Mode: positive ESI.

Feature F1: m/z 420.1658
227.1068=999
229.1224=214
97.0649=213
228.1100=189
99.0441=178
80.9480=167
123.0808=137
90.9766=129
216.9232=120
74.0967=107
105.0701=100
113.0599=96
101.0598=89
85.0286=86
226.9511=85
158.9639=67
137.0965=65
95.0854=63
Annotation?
Ion C21H26NO8+, likely [M+NH4]+ of C21H22O8; structure open. Retention time: 4.0 min.
Peak formulas, by exact mass: 229.1224 C15H17O2+; 227.1068 C15H15O2+; 137.0965 C9H13O+; 123.0808 C8H11O+; 113.0599 C6H9O2+; 105.0701 C8H9+; 101.0598 C5H9O2+; 99.0441 C5H7O2+; 97.0649 C6H9O+; 95.0854 C7H11+; 85.0286 C4H5O2+

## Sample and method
Species: Mus musculus
Mass spectrometer: Q Exactive
Study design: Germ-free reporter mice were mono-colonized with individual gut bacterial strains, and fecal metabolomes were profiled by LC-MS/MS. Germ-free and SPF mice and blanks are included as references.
Sample: treatment: mono-colonized with Bifidobacterium longum; material: feces
Data set: Mono-Colonized GF Reporter Mice
Tags: Germ-free, Mouse
